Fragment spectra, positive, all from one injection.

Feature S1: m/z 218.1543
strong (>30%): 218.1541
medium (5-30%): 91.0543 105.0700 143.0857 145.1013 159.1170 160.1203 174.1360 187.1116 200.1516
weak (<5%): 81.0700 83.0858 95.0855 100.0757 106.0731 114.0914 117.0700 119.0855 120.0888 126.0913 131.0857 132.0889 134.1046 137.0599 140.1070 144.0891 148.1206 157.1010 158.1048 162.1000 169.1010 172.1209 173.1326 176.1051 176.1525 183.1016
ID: Ion formula C14H20NO+; adduct and structure open. RT 458 s.
Annotated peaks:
- 81.0700: C6H9+
- 83.0858: C6H11+
- 91.0543: C7H7+
- 100.0757: C5H10NO+
- 105.0700: C8H9+
- 114.0914: C6H12NO+
- 117.0700: C9H9+
- 119.0855: C9H11+
- 126.0913: C7H12NO+
- 131.0857: C10H11+
- 140.1070: C8H14NO+
- 143.0857: C11H11+
- 145.1013: C11H13+
- 157.1010: C12H13+
- 159.1170: C12H15+
- 169.1010: C13H13+
- 173.1326: C13H17+
- 187.1116: C13H15O+
- 218.1541: C14H20NO+ (precursor)

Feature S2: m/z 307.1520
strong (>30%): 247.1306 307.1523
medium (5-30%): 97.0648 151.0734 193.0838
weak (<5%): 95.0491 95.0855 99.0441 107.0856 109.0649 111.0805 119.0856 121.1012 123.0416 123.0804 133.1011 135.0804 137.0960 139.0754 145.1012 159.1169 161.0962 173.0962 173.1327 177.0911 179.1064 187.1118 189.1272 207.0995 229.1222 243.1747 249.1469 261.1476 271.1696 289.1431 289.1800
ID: Ion C15H24NaO5+, likely [M+Na]+ of C15H24O5; structure open. RT 467 s.
Annotated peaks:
- 97.0648: C6H9O+
- 123.0416: C5H8NaO2+
- 151.0734: C7H12NaO2+
- 193.0838: C9H14NaO3+
- 247.1306: C13H20NaO3+
- 307.1523: C15H24NaO5+ (precursor)

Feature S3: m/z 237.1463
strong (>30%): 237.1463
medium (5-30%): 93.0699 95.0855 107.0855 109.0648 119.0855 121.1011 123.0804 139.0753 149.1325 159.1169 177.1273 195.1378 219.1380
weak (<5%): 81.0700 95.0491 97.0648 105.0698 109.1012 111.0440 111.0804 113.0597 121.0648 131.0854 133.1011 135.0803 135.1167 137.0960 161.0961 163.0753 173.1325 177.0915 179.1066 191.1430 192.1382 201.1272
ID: Ion C12H22NaO3+, likely [M+Na]+ of C12H22O3; structure open. Another ion of the same compound would help confirm this. RT 469 s.
Annotated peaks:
- 81.0700: C6H9+
- 93.0699: C7H9+
- 95.0491: C6H7O+
- 95.0855: C7H11+
- 97.0648: C6H9O+
- 105.0698: C8H9+
- 107.0855: C8H11+
- 109.0648: C7H9O+
- 109.1012: C8H13+
- 111.0440: C6H7O2+
- 111.0804: C7H11O+
- 113.0597: C6H9O2+
- 119.0855: C9H11+
- 121.0648: C8H9O+
- 131.0854: C10H11+
- 135.0803: C9H11O+
- 135.1167: C10H15+
- 137.0960: C9H13O+
- 139.0753: C8H11O2+
- 149.1325: C11H17+
- 159.1169: C12H15+
- 177.1273: C12H17O+
- 195.1378: C12H19O2+
- 237.1463: C12H22NaO3+ (precursor)

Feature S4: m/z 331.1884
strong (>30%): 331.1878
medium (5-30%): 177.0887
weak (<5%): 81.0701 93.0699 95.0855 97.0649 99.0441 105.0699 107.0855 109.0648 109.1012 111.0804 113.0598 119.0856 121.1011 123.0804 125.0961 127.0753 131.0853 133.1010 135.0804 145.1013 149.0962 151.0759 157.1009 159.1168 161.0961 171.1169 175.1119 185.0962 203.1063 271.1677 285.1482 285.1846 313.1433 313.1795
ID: Ion formula C18H28NaO4+; adduct and structure open. Another ion of the same compound would help confirm this. RT 474 s.
Annotated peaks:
- 81.0701: C6H9+
- 93.0699: C7H9+
- 95.0855: C7H11+
- 97.0649: C6H9O+
- 99.0441: C5H7O2+
- 105.0699: C8H9+
- 107.0855: C8H11+
- 109.0648: C7H9O+
- 109.1012: C8H13+
- 111.0804: C7H11O+
- 113.0598: C6H9O2+
- 119.0856: C9H11+
- 125.0961: C8H13O+
- 127.0753: C7H11O2+
- 131.0853: C10H11+
- 135.0804: C9H11O+
- 145.1013: C11H13+
- 149.0962: C10H13O+
- 151.0759: C9H11O2+
- 157.1009: C12H13+
- 159.1168: C12H15+
- 161.0961: C11H13O+
- 171.1169: C13H15+
- 175.1119: C12H15O+
- 177.0887: C9H14NaO2+
- 203.1063: C13H15O2+
- 271.1677: C16H24NaO2+
- 331.1878: C18H28NaO4+ (precursor)

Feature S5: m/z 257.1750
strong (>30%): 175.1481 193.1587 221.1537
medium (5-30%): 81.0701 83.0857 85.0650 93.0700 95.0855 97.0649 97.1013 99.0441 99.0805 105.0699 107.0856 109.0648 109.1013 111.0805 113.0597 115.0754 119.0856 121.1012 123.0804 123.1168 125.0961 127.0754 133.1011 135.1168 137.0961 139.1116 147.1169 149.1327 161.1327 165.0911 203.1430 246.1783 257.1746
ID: Level 3: related to the [M+H]+ ion of Dodecanedioic acid, O=C(O)CCCCCCCCCCC(=O)O, with +C2H2 (+26.0157 Da). Formula C14H24O4, [M+H]+. Reads as C2H2 more (two carbons and a double bond). The formula is firmer than the structure. RT 478 s.
Annotated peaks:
- 81.0701: C6H9+
- 83.0857: C6H11+
- 85.0650: C5H9O+
- 93.0700: C7H9+
- 95.0855: C7H11+
- 97.0649: C6H9O+
- 97.1013: C7H13+
- 99.0805: C6H11O+
- 105.0699: C8H9+
- 107.0856: C8H11+
- 109.0648: C7H9O+
- 109.1013: C8H13+
- 111.0805: C7H11O+
- 115.0754: C6H11O2+
- 119.0856: C9H11+
- 123.1168: C9H15+
- 125.0961: C8H13O+
- 127.0754: C7H11O2+
- 135.1168: C10H15+
- 137.0961: C9H13O+
- 147.1169: C11H15+
- 149.1327: C11H17+
- 161.1327: C12H17+
- 175.1481: C13H19+
- 193.1587: C13H21O+
- 203.1430: C14H19O+
- 221.1537: C14H21O2+
- 257.1746: C14H25O4+ (precursor)

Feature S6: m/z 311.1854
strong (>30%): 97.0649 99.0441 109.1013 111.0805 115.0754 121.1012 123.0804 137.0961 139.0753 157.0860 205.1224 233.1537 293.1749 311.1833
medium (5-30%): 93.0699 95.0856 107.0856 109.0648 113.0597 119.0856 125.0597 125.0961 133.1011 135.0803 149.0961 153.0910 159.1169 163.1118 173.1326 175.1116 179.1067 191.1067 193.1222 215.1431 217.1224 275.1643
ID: No confident match or formula. RT 481 s.

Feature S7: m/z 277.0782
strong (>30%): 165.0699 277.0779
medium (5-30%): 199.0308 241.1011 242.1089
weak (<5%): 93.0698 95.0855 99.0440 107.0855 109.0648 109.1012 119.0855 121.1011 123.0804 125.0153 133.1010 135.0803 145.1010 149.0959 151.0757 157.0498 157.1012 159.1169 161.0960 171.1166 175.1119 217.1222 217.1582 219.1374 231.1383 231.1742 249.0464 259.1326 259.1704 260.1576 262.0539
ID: Ion formula C19H14Cl+; adduct and structure open. RT 484 s.
Annotated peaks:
- 165.0699: C13H9+
- 199.0308: C13H8Cl+
- 241.1011: C19H13+
- 242.1089: C19H14+•
- 277.0779: C19H14Cl+ (precursor)

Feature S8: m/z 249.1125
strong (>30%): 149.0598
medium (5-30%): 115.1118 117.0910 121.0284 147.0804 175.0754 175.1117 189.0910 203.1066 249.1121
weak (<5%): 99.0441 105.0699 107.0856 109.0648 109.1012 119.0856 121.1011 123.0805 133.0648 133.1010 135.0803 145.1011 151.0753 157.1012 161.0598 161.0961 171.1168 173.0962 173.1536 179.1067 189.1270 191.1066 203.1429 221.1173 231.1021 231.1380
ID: Ion formula C14H17O4+; adduct and structure open. RT 484 s.
Annotated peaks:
- 99.0441: C5H7O2+
- 117.0910: C6H13O2+
- 121.0284: C7H5O2+
- 147.0804: C10H11O+
- 149.0598: C9H9O2+
- 175.0754: C11H11O2+
- 175.1117: C12H15O+
- 189.0910: C12H13O2+
- 203.1066: C13H15O2+
- 221.1173: C13H17O3+
- 249.1121: C14H17O4+ (precursor)

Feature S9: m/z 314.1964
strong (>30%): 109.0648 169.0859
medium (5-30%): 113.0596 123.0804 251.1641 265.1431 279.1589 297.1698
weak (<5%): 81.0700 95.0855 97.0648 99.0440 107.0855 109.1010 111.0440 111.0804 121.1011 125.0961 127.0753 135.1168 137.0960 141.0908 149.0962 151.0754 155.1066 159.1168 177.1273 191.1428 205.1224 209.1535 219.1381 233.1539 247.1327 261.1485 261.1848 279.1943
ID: Ion C16H28NO5+, likely [M+NH4]+ of C16H24O5; structure open. RT 490 s.
Annotated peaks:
- 81.0700: C6H9+
- 109.0648: C7H9O+
- 111.0440: C6H7O2+
- 111.0804: C7H11O+
- 113.0596: C6H9O2+
- 169.0859: C9H13O3+
- 247.1327: C15H19O3+
- 251.1641: C15H23O3+
- 261.1485: C16H21O3+
- 265.1431: C15H21O4+
- 279.1589: C16H23O4+
- 297.1698: C16H25O5+

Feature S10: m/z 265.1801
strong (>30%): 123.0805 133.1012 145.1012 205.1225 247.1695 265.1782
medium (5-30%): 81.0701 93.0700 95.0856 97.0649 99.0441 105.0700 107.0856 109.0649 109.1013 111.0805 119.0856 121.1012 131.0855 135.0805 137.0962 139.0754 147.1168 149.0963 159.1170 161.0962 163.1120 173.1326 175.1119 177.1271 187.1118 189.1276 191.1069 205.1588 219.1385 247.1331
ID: No confident match or formula. RT 492 s.

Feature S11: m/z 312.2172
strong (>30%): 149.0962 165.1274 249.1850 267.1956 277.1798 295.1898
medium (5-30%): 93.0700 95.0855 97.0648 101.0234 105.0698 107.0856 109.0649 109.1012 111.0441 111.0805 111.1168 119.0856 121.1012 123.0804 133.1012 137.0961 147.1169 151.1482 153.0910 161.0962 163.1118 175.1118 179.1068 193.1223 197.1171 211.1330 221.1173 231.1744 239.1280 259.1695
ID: Ion C17H30NO4+, likely [M+NH4]+ of C17H26O4; structure open. RT 493 s.
Annotated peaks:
- 93.0700: C7H9+
- 95.0855: C7H11+
- 97.0648: C6H9O+
- 101.0234: C4H5O3+
- 105.0698: C8H9+
- 107.0856: C8H11+
- 109.0649: C7H9O+
- 109.1012: C8H13+
- 111.0441: C6H7O2+
- 111.0805: C7H11O+
- 111.1168: C8H15+
- 119.0856: C9H11+
- 137.0961: C9H13O+
- 147.1169: C11H15+
- 149.0962: C10H13O+
- 151.1482: C11H19+
- 153.0910: C9H13O2+
- 161.0962: C11H13O+
- 163.1118: C11H15O+
- 165.1274: C11H17O+
- 179.1068: C11H15O2+
- 193.1223: C12H17O2+
- 197.1171: C11H17O3+
- 211.1330: C12H19O3+
- 231.1744: C16H23O+
- 239.1280: C13H19O4+
- 249.1850: C16H25O2+
- 259.1695: C17H23O2+
- 267.1956: C16H27O3+
- 277.1798: C17H25O3+
- 295.1898: C17H27O4+

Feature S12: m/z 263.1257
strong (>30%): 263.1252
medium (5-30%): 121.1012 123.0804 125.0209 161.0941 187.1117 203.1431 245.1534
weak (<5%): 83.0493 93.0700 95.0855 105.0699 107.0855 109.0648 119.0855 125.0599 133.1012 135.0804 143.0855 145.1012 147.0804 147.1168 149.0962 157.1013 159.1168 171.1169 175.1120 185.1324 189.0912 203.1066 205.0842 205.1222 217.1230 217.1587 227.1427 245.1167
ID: Ion C13H20NaO4+, likely [M+Na]+ of C13H20O4; structure open. RT 494 s.
Annotated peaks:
- 83.0493: C5H7O+
- 93.0700: C7H9+
- 95.0855: C7H11+
- 105.0699: C8H9+
- 107.0855: C8H11+
- 109.0648: C7H9O+
- 119.0855: C9H11+
- 125.0209: C4H6NaO3+
- 125.0599: C7H9O2+
- 135.0804: C9H11O+
- 143.0855: C11H11+
- 145.1012: C11H13+
- 147.0804: C10H11O+
- 147.1168: C11H15+
- 149.0962: C10H13O+
- 157.1013: C12H13+
- 159.1168: C12H15+
- 161.0941: C9H14NaO+
- 171.1169: C13H15+
- 175.1120: C12H15O+
- 187.1117: C13H15O+
- 189.0912: C12H13O2+
- 203.1066: C13H15O2+
- 205.0842: C10H14NaO3+
- 205.1222: C13H17O2+
- 263.1252: C13H20NaO4+ (precursor)

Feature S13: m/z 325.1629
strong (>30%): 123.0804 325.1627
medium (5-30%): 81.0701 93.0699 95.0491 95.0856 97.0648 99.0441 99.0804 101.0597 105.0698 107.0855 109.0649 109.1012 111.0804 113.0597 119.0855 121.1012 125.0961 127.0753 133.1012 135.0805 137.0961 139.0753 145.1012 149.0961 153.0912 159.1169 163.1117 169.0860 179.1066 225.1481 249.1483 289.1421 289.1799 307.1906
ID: Ion formula C15H26NaO6+; adduct and structure open. Another ion of the same compound would help confirm this. RT 495 s.
Annotated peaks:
- 81.0701: C6H9+
- 93.0699: C7H9+
- 95.0491: C6H7O+
- 95.0856: C7H11+
- 97.0648: C6H9O+
- 99.0441: C5H7O2+
- 99.0804: C6H11O+
- 101.0597: C5H9O2+
- 105.0698: C8H9+
- 107.0855: C8H11+
- 109.0649: C7H9O+
- 109.1012: C8H13+
- 111.0804: C7H11O+
- 113.0597: C6H9O2+
- 119.0855: C9H11+
- 125.0961: C8H13O+
- 127.0753: C7H11O2+
- 135.0805: C9H11O+
- 137.0961: C9H13O+
- 139.0753: C8H11O2+
- 145.1012: C11H13+
- 149.0961: C10H13O+
- 153.0912: C9H13O2+
- 159.1169: C12H15+
- 163.1117: C11H15O+
- 169.0860: C9H13O3+
- 179.1066: C11H15O2+
- 225.1481: C13H21O3+
- 249.1483: C15H21O3+
- 325.1627: C15H26NaO6+ (precursor)

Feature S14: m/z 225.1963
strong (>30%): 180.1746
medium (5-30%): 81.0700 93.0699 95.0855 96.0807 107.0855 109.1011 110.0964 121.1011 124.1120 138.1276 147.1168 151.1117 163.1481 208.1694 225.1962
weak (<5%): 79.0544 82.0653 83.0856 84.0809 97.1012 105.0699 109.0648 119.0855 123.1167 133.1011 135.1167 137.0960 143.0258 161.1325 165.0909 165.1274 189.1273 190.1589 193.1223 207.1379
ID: Ion formula C13H25N2O+; adduct and structure open. RT 496 s.
Annotated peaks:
- 79.0544: C6H7+
- 81.0700: C6H9+
- 93.0699: C7H9+
- 95.0855: C7H11+
- 96.0807: C6H10N+
- 107.0855: C8H11+
- 109.1011: C8H13+
- 110.0964: C7H12N+
- 124.1120: C8H14N+
- 138.1276: C9H16N+
- 147.1168: C11H15+
- 151.1117: C10H15O+
- 161.1325: C12H17+
- 163.1481: C12H19+
- 180.1746: C12H22N+
- 190.1589: C13H20N+
- 208.1694: C13H22NO+
- 225.1962: C13H25N2O+ (precursor)

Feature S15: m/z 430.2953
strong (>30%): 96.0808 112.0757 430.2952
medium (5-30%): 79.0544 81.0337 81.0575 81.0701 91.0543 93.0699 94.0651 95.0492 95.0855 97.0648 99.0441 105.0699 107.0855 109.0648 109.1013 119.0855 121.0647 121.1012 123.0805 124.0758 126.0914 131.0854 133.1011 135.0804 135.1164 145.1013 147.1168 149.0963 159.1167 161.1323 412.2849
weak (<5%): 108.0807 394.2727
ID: Ion formula C26H40NO4+; adduct and structure open. RT 497 s.
Annotated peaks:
- 79.0544: C6H7+
- 81.0337: C5H5O+
- 81.0701: C6H9+
- 91.0543: C7H7+
- 93.0699: C7H9+
- 94.0651: C6H8N+
- 95.0492: C6H7O+
- 95.0855: C7H11+
- 96.0808: C6H10N+
- 97.0648: C6H9O+
- 99.0441: C5H7O2+
- 105.0699: C8H9+
- 107.0855: C8H11+
- 108.0807: C7H10N+
- 109.0648: C7H9O+
- 109.1013: C8H13+
- 112.0757: C6H10NO+
- 119.0855: C9H11+
- 121.0647: C8H9O+
- 124.0758: C7H10NO+
- 126.0914: C7H12NO+
- 131.0854: C10H11+
- 135.0804: C9H11O+
- 135.1164: C10H15+
- 145.1013: C11H13+
- 147.1168: C11H15+
- 149.0963: C10H13O+
- 159.1167: C12H15+
- 161.1323: C12H17+
- 412.2849: C26H38NO3+
- 430.2952: C26H40NO4+ (precursor)

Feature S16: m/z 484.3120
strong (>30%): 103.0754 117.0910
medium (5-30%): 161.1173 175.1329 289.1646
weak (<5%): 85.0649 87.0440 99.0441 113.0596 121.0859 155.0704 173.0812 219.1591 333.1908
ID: Ion C22H46NO10+, likely [M+NH4]+ of C22H42O10; structure open. RT 497 s.
Annotated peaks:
- 103.0754: C5H11O2+
- 117.0910: C6H13O2+
- 161.1173: C8H17O3+
- 175.1329: C9H19O3+

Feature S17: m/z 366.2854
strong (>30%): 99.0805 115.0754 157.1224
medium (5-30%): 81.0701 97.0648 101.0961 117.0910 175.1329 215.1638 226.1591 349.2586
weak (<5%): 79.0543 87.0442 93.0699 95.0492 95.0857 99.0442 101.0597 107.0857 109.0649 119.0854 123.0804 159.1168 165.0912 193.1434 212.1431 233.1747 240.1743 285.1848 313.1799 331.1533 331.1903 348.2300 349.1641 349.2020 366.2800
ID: Ion C18H40NO6+, likely [M+NH4]+ of C18H36O6; structure open. RT 499 s.
Possible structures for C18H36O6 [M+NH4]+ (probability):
- CC1COC(C)COC(C)COC(C)COC(C)COC(C)CO1 0.07
- 1,5,9,13,17,21-hexaoxacyclotetracosane, C1COCCCOCCCOCCCOCCCOCCCOC1 0.04
- C=CCOCC(C)OCC(C)OCC(C)OCC(C)OCC(C)O 0.04
- something else 0.85
Annotated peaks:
- 81.0701: C6H9+
- 97.0648: C6H9O+
- 99.0805: C6H11O+
- 101.0961: C6H13O+
- 115.0754: C6H11O2+
- 117.0910: C6H13O2+
- 157.1224: C9H17O2+
- 175.1329: C9H19O3+
- 349.2586: C18H37O6+

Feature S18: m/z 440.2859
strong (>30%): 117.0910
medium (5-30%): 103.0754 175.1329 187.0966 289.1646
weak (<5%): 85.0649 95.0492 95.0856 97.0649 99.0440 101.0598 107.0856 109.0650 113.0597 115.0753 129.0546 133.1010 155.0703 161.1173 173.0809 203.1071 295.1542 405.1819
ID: Ion C20H42NO9+, likely [M+NH4]+ of C20H38O9; structure open. RT 500 s.
Annotated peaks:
- 101.0598: C5H9O2+
- 103.0754: C5H11O2+
- 117.0910: C6H13O2+
- 175.1329: C9H19O3+
- 187.0966: C9H15O4+

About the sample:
Source given for the study: environmental samples
Instrument: Q Exactive
Preparation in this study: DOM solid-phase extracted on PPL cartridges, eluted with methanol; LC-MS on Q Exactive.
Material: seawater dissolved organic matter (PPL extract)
Setting: water depth 18 m
Extract: PPL solid-phase extraction, methanol
Project: DOM - Patagonia Fjord
Repository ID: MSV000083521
